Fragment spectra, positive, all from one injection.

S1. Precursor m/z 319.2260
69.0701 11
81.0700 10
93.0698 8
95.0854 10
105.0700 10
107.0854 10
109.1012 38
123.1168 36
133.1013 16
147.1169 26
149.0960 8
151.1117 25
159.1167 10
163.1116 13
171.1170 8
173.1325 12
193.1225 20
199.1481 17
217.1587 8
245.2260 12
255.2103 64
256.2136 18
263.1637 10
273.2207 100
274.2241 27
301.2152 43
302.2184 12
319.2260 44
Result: Composition C20H31O3+; not identified further. (p = 1.00). RT 269 s.
Fragment ions: 69.0701: C5H9+; 81.0700: C6H9+; 93.0698: C7H9+; 95.0854: C7H11+; 105.0700: C8H9+; 107.0854: C8H11+; 109.1012: C8H13+; 123.1168: C9H15+; 133.1013: C10H13+; 147.1169: C11H15+; 149.0960: C10H13O+; 151.1117: C10H15O+; 159.1167: C12H15+; 163.1116: C11H15O+; 171.1170: C13H15+; 173.1325: C13H17+; 193.1225: C12H17O2+; 199.1481: C15H19+; 217.1587: C15H21O+; 245.2260: C18H29+ (C2H2O3 lost); 255.2103: C19H27+ (CH2O2 + H2O lost); 263.1637: C16H23O3+ (C4H8 lost); 273.2207: C19H29O+ (CH2O2 lost); 301.2152: C20H29O2+ (H2O lost); 319.2260: C20H31O3+ precursor

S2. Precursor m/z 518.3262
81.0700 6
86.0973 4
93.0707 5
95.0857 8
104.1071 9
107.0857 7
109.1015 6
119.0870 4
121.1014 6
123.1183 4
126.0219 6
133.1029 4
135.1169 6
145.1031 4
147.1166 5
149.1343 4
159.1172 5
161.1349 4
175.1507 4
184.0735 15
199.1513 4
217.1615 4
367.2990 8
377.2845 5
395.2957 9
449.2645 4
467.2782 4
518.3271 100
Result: Level 3: LPC 18:3 | C26H48NO7P | [M+H]+. RT 270 s.
Fragment ions: 81.0700: C6H9+; 86.0973: C5H12N+; 93.0707: C7H9+; 95.0857: C7H11+; 104.1071: C5H14NO+; 107.0857: C8H11+; 109.1015: C8H13+; 121.1014: C9H13+; 135.1169: C10H15+; 147.1166: C11H15+; 159.1172: C12H15+; 184.0735: C5H15NO4P+; 367.2990: C19H44O4P+; 449.2645: C22H42O7P+ (C4H7N lost); 467.2782: C25H42NO5P+•; 518.3271: C26H49NO7P+ precursor

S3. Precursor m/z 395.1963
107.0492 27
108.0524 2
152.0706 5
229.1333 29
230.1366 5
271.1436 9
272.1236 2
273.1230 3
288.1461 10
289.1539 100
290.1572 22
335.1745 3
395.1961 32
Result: Ion C23H27N2O4+, likely [M+H]+ of C23H26N2O4; structure open. (p = 0.98). RT 271 s.
Fragment ions: 107.0492: C7H7O+; 152.0706: C8H10NO2+; 229.1333: C14H17N2O+; 271.1436: C16H19N2O2+; 288.1461: C16H20N2O3+•; 289.1539: C16H21N2O3+; 395.1961: C23H27N2O4+ precursor

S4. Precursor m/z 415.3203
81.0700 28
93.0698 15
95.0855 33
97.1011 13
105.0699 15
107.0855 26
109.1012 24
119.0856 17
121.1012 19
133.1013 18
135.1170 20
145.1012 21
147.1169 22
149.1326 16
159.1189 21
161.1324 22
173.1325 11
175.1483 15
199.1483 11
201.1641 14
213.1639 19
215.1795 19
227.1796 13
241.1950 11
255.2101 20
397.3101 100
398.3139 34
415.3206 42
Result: Ion C27H43O3+, likely [M+H-2H2O]+ of C27H46O5; structure open. (p = 0.94). RT 271 s.
Fragment ions: 81.0700: C6H9+; 93.0698: C7H9+; 95.0855: C7H11+; 97.1011: C7H13+; 105.0699: C8H9+; 107.0855: C8H11+; 109.1012: C8H13+; 119.0856: C9H11+; 121.1012: C9H13+; 133.1013: C10H13+; 135.1170: C10H15+; 145.1012: C11H13+; 147.1169: C11H15+; 149.1326: C11H17+; 161.1324: C12H17+; 173.1325: C13H17+; 175.1483: C13H19+; 199.1483: C15H19+; 201.1641: C15H21+; 213.1639: C16H21+; 215.1795: C16H23+; 227.1796: C17H23+; 241.1950: C18H25+; 255.2101: C19H27+; 397.3101: C27H41O2+ (H2O lost); 415.3206: C27H43O3+ precursor
Chance of each structure for C27H46O5 [M+H-2H2O]+: 0.18 trihydroxycholestanoic acid, CC(CCCC(C)C1CCC2C3C(O)CC4CC(O)CCC4(C)C3CC(O)C12C)C(=O)O; 0.05 CC(CCCC(C)C1CC(O)C2C3C(O)CC4CC(O)CCC4(C)C3CCC12C)C(=O)O; 0.03 CC(CCCC(C)C1C(O)CC2C3C(O)CC4CC(O)CCC4(C)C3CCC21C)C(=O)O; 0.74 none of these

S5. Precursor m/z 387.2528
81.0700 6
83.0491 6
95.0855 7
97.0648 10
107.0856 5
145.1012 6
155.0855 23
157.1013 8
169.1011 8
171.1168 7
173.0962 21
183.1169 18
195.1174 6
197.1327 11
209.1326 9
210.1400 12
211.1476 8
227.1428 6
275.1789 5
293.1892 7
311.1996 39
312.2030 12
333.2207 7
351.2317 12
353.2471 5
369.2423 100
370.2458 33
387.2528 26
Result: Composition C24H35O4+; not identified further. Class: Steroids and steroid derivatives. (p = 1.00). RT 271 s.
Fragment ions: 81.0700: C6H9+; 83.0491: C5H7O+; 95.0855: C7H11+; 97.0648: C6H9O+; 107.0856: C8H11+; 145.1012: C11H13+; 155.0855: C12H11+; 157.1013: C12H13+; 169.1011: C13H13+; 171.1168: C13H15+; 173.0962: C12H13O+; 183.1169: C14H15+; 195.1174: C15H15+; 197.1327: C15H17+; 209.1326: C16H17+; 210.1400: C16H18+•; 211.1476: C16H19+; 227.1428: C16H19O+; 275.1789: C21H23+; 293.1892: C21H25O+ (C3H10O3 lost); 311.1996: C21H27O2+ (C3H8O2 lost); 333.2207: C24H29O+ (3 H2O lost); 351.2317: C24H31O2+ (2 H2O lost); 369.2423: C24H33O3+ (H2O lost); 387.2528: C24H35O4+ precursor
Chance of each structure: 0.30 12alpha-hydroxy-3-oxochola-4,6-dien-24-oate, CC(CCC(=O)O)C1CCC2C3C=CC4=CC(=O)CCC4(C)C3CC(O)C12C as [M+H]+; 0.05 7alpha,12alpha-dihydroxy-3-oxochol-4-en-24-oate, CC(CCC(=O)O)C1CCC2C3C(O)CC4=CC(=O)CCC4(C)C3CC(O)C12C as [M+H-H2O]+; 0.65 none of these

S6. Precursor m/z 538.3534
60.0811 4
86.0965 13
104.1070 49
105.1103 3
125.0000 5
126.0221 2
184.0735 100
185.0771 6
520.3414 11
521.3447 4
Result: Lipid LPC 18:1;O (C26H52NO8P, [M+H]+); chains and positions are not fixed. (p = 0.91). RT 271 s.
Fragment ions: 86.0965: C5H12N+; 104.1070: C5H14NO+; 125.0000: C2H6O4P+; 184.0735: C5H15NO4P+; 520.3414: C26H51NO7P+ (H2O lost)

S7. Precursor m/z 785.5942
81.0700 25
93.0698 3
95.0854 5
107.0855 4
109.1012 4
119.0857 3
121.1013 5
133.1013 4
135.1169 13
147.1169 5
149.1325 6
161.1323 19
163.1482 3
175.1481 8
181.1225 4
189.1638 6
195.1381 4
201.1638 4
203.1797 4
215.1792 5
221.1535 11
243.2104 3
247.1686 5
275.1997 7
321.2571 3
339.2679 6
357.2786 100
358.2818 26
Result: Composition C48H81O8+; not identified further. (p = 1.00). RT 272 s.
Fragment ions: 81.0700: C6H9+; 95.0854: C7H11+; 107.0855: C8H11+; 121.1013: C9H13+; 133.1013: C10H13+; 135.1169: C10H15+; 147.1169: C11H15+; 149.1325: C11H17+; 161.1323: C12H17+; 175.1481: C13H19+; 189.1638: C14H21+; 195.1381: C12H19O2+; 201.1638: C15H21+; 215.1792: C16H23+; 221.1535: C14H21O2+; 247.1686: C16H23O2+; 275.1997: C18H27O2+; 339.2679: C24H35O+; 357.2786: C24H37O2+
Chance of each structure for C24H40O4 [2M+H]+: 0.30 Hyodeoxycholic acid, CC(CCC(=O)O)C1CCC2C3CC(O)C4CC(O)CCC4(C)C3CCC12C; 0.12 ChenoDeoxyCholic acid, CC(CCC(=O)O)C1CCC2C3C(O)CC4CC(O)CCC4(C)C3CCC12C; 0.04 CC(CCC(=O)O)C1CCC2C3CCC4CC(O)CCC4(C)C3C(O)CC12C; 0.54 none of these

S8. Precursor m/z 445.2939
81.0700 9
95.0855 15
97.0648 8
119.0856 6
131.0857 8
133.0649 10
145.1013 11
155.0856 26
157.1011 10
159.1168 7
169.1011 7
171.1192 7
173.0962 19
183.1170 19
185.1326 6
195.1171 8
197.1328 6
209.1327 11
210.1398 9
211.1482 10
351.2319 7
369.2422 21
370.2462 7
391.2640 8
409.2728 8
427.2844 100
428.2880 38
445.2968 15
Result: Composition C27H41O5+; not identified further. Class: Steroids and steroid derivatives. (p = 1.00). RT 273 s.
Fragment ions: 81.0700: C6H9+; 95.0855: C7H11+; 97.0648: C6H9O+; 119.0856: C9H11+; 131.0857: C10H11+; 133.0649: C9H9O+; 145.1013: C11H13+; 155.0856: C12H11+; 157.1011: C12H13+; 159.1168: C12H15+; 169.1011: C13H13+; 173.0962: C12H13O+; 183.1170: C14H15+; 185.1326: C14H17+; 195.1171: C15H15+; 197.1328: C15H17+; 209.1327: C16H17+; 211.1482: C16H19+; 351.2319: C24H31O2+ (C3H10O3 lost); 369.2422: C24H33O3+ (C3H8O2 lost); 391.2640: C27H35O2+ (3 H2O lost); 409.2728: C27H37O3+ (2 H2O lost); 427.2844: C27H39O4+ (H2O lost); 445.2968: C27H41O5+ precursor

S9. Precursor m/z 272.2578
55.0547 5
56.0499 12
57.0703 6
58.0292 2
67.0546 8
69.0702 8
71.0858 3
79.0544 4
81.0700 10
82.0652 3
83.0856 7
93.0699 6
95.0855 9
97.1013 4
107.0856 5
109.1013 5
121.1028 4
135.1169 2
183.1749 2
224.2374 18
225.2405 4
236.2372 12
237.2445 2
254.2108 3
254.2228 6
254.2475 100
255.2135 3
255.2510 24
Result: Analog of SPB 17:1;O2; mass difference -14.0157, -CH2. Ion C16H34NO2+, neutral C16H33NO2. Probably one CH2 fewer (demethylated form or lower homolog); the site is not known. The formula is firmer than the structure. RT 275 s.
Fragment ions: 55.0547: C4H7+; 56.0499: C3H6N+; 57.0703: C4H9+; 58.0292: C2H4NO+; 67.0546: C5H7+; 69.0702: C5H9+; 71.0858: C5H11+; 79.0544: C6H7+; 81.0700: C6H9+; 82.0652: C5H8N+; 83.0856: C6H11+; 93.0699: C7H9+; 95.0855: C7H11+; 97.1013: C7H13+; 107.0856: C8H11+; 109.1013: C8H13+; 135.1169: C10H15+; 224.2374: C15H30N+ (CH4O2 lost); 236.2372: C16H30N+ (2 H2O lost); 254.2475: C16H32NO+ (H2O lost)

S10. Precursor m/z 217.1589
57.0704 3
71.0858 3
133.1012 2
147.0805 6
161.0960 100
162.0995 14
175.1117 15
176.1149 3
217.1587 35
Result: Composition C15H21O+; not identified further. (p = 1.00). RT 275 s.
Fragment ions: 147.0805: C10H11O+ (C5H10 lost); 161.0960: C11H13O+ (C4H8 lost); 175.1117: C12H15O+ (C3H6 lost); 217.1587: C15H21O+ precursor

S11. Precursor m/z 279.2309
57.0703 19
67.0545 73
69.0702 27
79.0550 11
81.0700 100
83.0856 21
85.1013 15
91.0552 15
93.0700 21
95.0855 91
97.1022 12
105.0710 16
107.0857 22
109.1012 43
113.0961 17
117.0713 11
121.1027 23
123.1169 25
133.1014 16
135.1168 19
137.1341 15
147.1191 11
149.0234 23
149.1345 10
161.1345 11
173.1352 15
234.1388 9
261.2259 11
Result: Composition C18H31O2+; not identified further. Class: Fatty Acyls. (p = 1.00). RT 276 s.
Fragment ions: 57.0703: C4H9+; 67.0545: C5H7+; 69.0702: C5H9+; 79.0550: C6H7+; 81.0700: C6H9+; 83.0856: C6H11+; 85.1013: C6H13+; 91.0552: C7H7+; 93.0700: C7H9+; 95.0855: C7H11+; 97.1022: C7H13+; 105.0710: C8H9+; 107.0857: C8H11+; 109.1012: C8H13+; 113.0961: C7H13O+; 123.1169: C9H15+; 133.1014: C10H13+; 135.1168: C10H15+

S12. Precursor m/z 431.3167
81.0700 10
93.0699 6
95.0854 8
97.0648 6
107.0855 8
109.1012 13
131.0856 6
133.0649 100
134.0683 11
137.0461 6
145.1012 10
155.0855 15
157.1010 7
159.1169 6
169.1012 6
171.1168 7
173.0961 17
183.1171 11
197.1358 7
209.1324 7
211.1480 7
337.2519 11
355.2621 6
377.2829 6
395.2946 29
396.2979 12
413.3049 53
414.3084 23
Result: Composition C27H43O4+; not identified further. (p = 0.99). RT 278 s.
Fragment ions: 81.0700: C6H9+; 93.0699: C7H9+; 95.0854: C7H11+; 97.0648: C6H9O+; 107.0855: C8H11+; 109.1012: C8H13+; 131.0856: C10H11+; 133.0649: C9H9O+; 145.1012: C11H13+; 155.0855: C12H11+; 157.1010: C12H13+; 159.1169: C12H15+; 169.1012: C13H13+; 171.1168: C13H15+; 173.0961: C12H13O+; 183.1171: C14H15+; 209.1324: C16H17+; 211.1480: C16H19+; 337.2519: C24H33O+ (C3H10O3 lost); 355.2621: C24H35O2+ (C3H8O2 lost); 377.2829: C27H37O+ (3 H2O lost); 395.2946: C27H39O2+ (2 H2O lost); 413.3049: C27H41O3+ (H2O lost)

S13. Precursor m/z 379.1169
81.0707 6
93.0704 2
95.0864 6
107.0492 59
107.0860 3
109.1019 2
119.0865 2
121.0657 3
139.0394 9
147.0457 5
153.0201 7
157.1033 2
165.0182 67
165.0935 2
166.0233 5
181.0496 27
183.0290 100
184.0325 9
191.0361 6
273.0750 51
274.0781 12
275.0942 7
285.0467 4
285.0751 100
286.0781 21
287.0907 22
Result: Ion C22H19O6+, likely [M+H]+ of C22H18O6; structure open. Class: Diarylheptanoids. (p = 0.97). RT 279 s.
Fragment ions: 81.0707: C6H9+; 95.0864: C7H11+; 107.0492: C7H7O+; 139.0394: C7H7O3+; 165.0182: C8H5O4+; 181.0496: C9H9O4+; 183.0290: C8H7O5+; 273.0750: C15H13O5+; 285.0751: C16H13O5+ (C6H6O lost); 287.0907: C16H15O5+ (C6H4O lost)
Chance of each structure for C22H18O6 [M+H]+: 0.13 Phelligrin A, O=C1CC(c2ccc(O)cc2)Oc2cc(O)c(Cc3ccccc3O)c(O)c21; 0.04 O=C1CC(c2ccc(O)cc2)Oc2c(Cc3ccccc3O)c(O)cc(O)c21 (in silico); 0.83 none of these

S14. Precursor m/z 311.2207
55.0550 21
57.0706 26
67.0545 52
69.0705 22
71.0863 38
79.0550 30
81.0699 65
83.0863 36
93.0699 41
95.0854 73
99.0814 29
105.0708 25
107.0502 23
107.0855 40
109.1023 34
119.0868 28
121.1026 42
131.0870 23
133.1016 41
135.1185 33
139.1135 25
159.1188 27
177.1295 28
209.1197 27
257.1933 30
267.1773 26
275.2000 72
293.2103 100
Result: Composition C18H31O4+; not identified further. (p = 1.00). RT 280 s.
Fragment ions: 55.0550: C4H7+; 57.0706: C4H9+; 67.0545: C5H7+; 69.0705: C5H9+; 71.0863: C5H11+; 79.0550: C6H7+; 81.0699: C6H9+; 83.0863: C6H11+; 93.0699: C7H9+; 95.0854: C7H11+; 99.0814: C6H11O+; 105.0708: C8H9+; 107.0502: C7H7O+; 107.0855: C8H11+; 109.1023: C8H13+; 119.0868: C9H11+; 133.1016: C10H13+; 275.2000: C18H27O2+ (2 H2O lost); 293.2103: C18H29O3+ (H2O lost)

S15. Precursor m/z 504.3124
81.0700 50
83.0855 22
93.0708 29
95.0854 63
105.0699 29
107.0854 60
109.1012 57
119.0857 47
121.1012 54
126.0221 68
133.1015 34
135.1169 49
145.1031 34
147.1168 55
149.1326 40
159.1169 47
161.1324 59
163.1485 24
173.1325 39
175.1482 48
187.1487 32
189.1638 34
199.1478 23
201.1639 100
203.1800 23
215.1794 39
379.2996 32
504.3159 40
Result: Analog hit: Tauro-Obeticholic acid | CCC1C(O)C2C3CCC(C(C)CCC(=O)NCCS(=O)(=O)O)C3(C)CCC2C2(C)CCC(O)CC12 | [M+H-2H2O]+ | delta +12.0000 | +C. Ion formula C29H46NO4S+. The scaffold is a hypothesis. RT 283 s.
Fragment ions: 81.0700: C6H9+; 83.0855: C6H11+; 93.0708: C7H9+; 95.0854: C7H11+; 105.0699: C8H9+; 107.0854: C8H11+; 109.1012: C8H13+; 119.0857: C9H11+; 121.1012: C9H13+; 126.0221: C2H8NO3S+; 133.1015: C10H13+; 135.1169: C10H15+; 147.1168: C11H15+; 149.1326: C11H17+; 159.1169: C12H15+; 161.1324: C12H17+; 163.1485: C12H19+; 173.1325: C13H17+; 175.1482: C13H19+; 187.1487: C14H19+; 189.1638: C14H21+; 199.1478: C15H19+; 201.1639: C15H21+; 203.1800: C15H23+; 215.1794: C16H23+; 379.2996: C27H39O+; 504.3159: C29H46NO4S+ precursor

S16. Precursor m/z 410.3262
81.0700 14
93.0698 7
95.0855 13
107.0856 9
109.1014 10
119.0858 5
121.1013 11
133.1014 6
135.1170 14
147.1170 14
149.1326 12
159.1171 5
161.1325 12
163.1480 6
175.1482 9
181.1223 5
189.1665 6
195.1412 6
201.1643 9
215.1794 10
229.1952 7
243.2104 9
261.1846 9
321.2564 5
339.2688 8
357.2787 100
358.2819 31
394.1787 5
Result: Putatively ChenoDeoxyCholic acid (C24H40O4, [M+NH4]+): CC(CCC(=O)O)C1CCC2C3C(O)CC4CC(O)CCC4(C)C3CCC12C Alternative with the same formula: Deoxycholic acid (CC(CCC(=O)O)C1CCC2C3CCC4CC(O)CCC4(C)C3CC(O)C12C). RT 283 s.
Fragment ions: 81.0700: C6H9+; 93.0698: C7H9+; 95.0855: C7H11+; 107.0856: C8H11+; 109.1014: C8H13+; 119.0858: C9H11+; 121.1013: C9H13+; 133.1014: C10H13+; 135.1170: C10H15+; 147.1170: C11H15+; 149.1326: C11H17+; 159.1171: C12H15+; 161.1325: C12H17+; 163.1480: C12H19+; 175.1482: C13H19+; 181.1223: C11H17O2+; 201.1643: C15H21+; 215.1794: C16H23+; 321.2564: C24H33+ (H11NO4 lost); 339.2688: C24H35O+ (H9NO3 lost); 357.2787: C24H37O2+ (2 H2O + NH3 lost)

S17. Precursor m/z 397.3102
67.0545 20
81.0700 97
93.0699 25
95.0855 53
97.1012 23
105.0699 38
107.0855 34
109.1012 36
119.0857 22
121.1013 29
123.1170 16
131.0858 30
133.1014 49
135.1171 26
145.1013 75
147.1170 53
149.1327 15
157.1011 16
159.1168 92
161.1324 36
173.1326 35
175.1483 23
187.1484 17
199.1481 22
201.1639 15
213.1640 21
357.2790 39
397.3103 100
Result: Composition C27H41O2+; not identified further. (p = 1.00). RT 284 s.
Fragment ions: 67.0545: C5H7+; 81.0700: C6H9+; 93.0699: C7H9+; 95.0855: C7H11+; 97.1012: C7H13+; 105.0699: C8H9+; 107.0855: C8H11+; 109.1012: C8H13+; 119.0857: C9H11+; 121.1013: C9H13+; 123.1170: C9H15+; 131.0858: C10H11+; 133.1014: C10H13+; 135.1171: C10H15+; 145.1013: C11H13+; 147.1170: C11H15+; 149.1327: C11H17+; 157.1011: C12H13+; 159.1168: C12H15+; 161.1324: C12H17+; 173.1326: C13H17+; 175.1483: C13H19+; 187.1484: C14H19+; 199.1481: C15H19+; 201.1639: C15H21+; 213.1640: C16H21+; 357.2790: C24H37O2+ (C3H4 lost); 397.3103: C27H41O2+ precursor
Chance of each structure: 0.22 3beta,7alpha-Dihydroxy-5-cholestenoate, CC(CCCC(C)C1CCC2C3C(O)C=C4CC(O)CCC4(C)C3CCC12C)C(=O)O as [M+H-2H2O]+; 0.04 CC(CCCC(C)C1CCC2C3C=CC4=CC(O)CCC4(C)C3CCC12C)C(=O)O as [M+H-H2O]+; 0.04 3beta,4beta-dihydroxycholest-5-en-26-oate, CC(CCCC(C)C1CCC2C3CC=C4C(O)C(O)CCC4(C)C3CCC12C)C(=O)O as [M+H-2H2O]+; 0.70 none of these

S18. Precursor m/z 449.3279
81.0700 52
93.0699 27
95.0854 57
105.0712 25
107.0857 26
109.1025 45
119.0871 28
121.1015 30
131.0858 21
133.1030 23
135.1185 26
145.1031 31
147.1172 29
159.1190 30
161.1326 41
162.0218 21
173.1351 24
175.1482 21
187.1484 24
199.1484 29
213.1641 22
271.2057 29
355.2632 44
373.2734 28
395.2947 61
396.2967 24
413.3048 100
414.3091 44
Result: Composition C27H45O5+; not identified further. Class: Steroids and steroid derivatives. (p = 1.00). RT 285 s.
Fragment ions: 81.0700: C6H9+; 93.0699: C7H9+; 95.0854: C7H11+; 107.0857: C8H11+; 121.1015: C9H13+; 131.0858: C10H11+; 147.1172: C11H15+; 161.1326: C12H17+; 175.1482: C13H19+; 187.1484: C14H19+; 199.1484: C15H19+; 213.1641: C16H21+; 271.2057: C19H27O+; 355.2632: C24H35O2+ (C3H10O3 lost); 373.2734: C24H37O3+ (C3H8O2 lost); 395.2947: C27H39O2+ (3 H2O lost); 413.3048: C27H41O3+ (2 H2O lost)

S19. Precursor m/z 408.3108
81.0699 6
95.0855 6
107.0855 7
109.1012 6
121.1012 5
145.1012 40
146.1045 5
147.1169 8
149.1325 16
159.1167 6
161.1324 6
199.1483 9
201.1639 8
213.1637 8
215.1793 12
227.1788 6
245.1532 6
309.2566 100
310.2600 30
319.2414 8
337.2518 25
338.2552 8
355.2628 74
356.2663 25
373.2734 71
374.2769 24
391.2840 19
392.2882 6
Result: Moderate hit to 12-Ketolithocholic acid, CC(CCC(=O)O)C1CCC2C3CCC4CC(O)CCC4(C)C3CC(=O)C12C; C24H38O4 as [M+NH4]+. The formula is firmer than the structure. RT 287 s.
Fragment ions: 81.0699: C6H9+; 95.0855: C7H11+; 107.0855: C8H11+; 109.1012: C8H13+; 121.1012: C9H13+; 145.1012: C11H13+; 147.1169: C11H15+; 149.1325: C11H17+; 159.1167: C12H15+; 161.1324: C12H17+; 199.1483: C15H19+; 201.1639: C15H21+; 213.1637: C16H21+; 215.1793: C16H23+; 309.2566: C23H33+ (CH9NO4 lost); 337.2518: C24H33O+ (H9NO3 lost); 355.2628: C24H35O2+ (2 H2O + NH3 lost); 373.2734: C24H37O3+ (H2O + NH3 lost); 391.2840: C24H39O4+ (NH3 lost)

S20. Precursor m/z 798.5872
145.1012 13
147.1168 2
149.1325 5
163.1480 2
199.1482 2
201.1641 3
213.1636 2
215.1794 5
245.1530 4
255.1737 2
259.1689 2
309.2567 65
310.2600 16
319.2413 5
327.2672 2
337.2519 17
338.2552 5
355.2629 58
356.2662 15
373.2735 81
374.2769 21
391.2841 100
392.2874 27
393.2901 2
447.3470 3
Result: Composition C48H80NO8+; not identified further. This ion alone may not settle the call. (p = 0.94). RT 289 s.
Fragment ions: 145.1012: C11H13+; 149.1325: C11H17+; 215.1794: C16H23+; 309.2567: C23H33+; 319.2413: C24H31+; 337.2519: C24H33O+; 355.2629: C24H35O2+; 373.2735: C24H37O3+; 391.2841: C24H39O4+

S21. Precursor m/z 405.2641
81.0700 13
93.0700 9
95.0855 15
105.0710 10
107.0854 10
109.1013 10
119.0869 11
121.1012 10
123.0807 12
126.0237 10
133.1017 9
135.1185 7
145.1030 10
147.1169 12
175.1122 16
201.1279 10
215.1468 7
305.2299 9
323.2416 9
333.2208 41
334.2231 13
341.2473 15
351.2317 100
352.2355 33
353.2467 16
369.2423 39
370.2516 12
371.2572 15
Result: Ion C24H37O5+, likely [M+H]+ of C24H36O5; structure open. (p = 0.93). RT 289 s.
Fragment ions: 81.0700: C6H9+; 93.0700: C7H9+; 95.0855: C7H11+; 105.0710: C8H9+; 107.0854: C8H11+; 109.1013: C8H13+; 121.1012: C9H13+; 123.0807: C8H11O+; 133.1017: C10H13+; 147.1169: C11H15+; 175.1122: C12H15O+; 201.1279: C14H17O+; 333.2208: C24H29O+ (H8O4 lost); 341.2473: C23H33O2+ (CH2O2 + H2O lost); 351.2317: C24H31O2+ (3 H2O lost); 369.2423: C24H33O3+ (2 H2O lost); 370.2516: C24H34O3+•
Chance of each structure for C24H36O5 [M+H]+: 0.07 6,7-diketolithocholic acid, CC(CCC(=O)O)C1CCC2C3C(=O)C(=O)C4CC(O)CCC4(C)C3CCC12C; 0.04 2beta,3beta-Dihydroxy-6-oxo-5alpha-chol-7-en-24-oic acid, CC(CCC(=O)O)C1CCC2C3=CC(=O)C4CC(O)C(O)CC4(C)C3CCC21C; 0.89 none of these

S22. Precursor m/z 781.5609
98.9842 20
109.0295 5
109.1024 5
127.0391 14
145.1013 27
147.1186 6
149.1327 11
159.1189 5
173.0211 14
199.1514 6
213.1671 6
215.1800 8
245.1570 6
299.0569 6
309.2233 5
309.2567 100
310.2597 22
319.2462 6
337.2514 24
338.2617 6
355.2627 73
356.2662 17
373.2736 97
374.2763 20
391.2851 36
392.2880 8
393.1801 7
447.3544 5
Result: Composition C48H77O8+; not identified further. (p = 1.00). RT 290 s.
Fragment ions: 109.0295: C6H5O2+; 109.1024: C8H13+; 127.0391: C6H7O3+; 145.1013: C11H13+; 149.1327: C11H17+; 215.1800: C16H23+; 299.0569: C16H11O6+; 309.2233: C22H29O+; 309.2567: C23H33+; 319.2462: C17H35O5+; 337.2514: C24H33O+; 355.2627: C24H35O2+; 373.2736: C24H37O3+; 391.2851: C24H39O4+

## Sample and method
Sample origin: Mus musculus
Mass spectrometer: Q-Exactive
Preparation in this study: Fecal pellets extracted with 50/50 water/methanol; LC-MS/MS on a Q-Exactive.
Extract: 50/50 water/methanol
Medium: high-fat diet
Setting: In chamber
Latitude and longitude as deposited: 32.84 N, 117.26 W
Time: collection 12
Material: feces
Treatment: intermittent hypoxia (IHH)
Dose: 6 weeks
Genotype: LDLR knockout
Cage: 5
Dataset: Mouse Fecal Metabolites
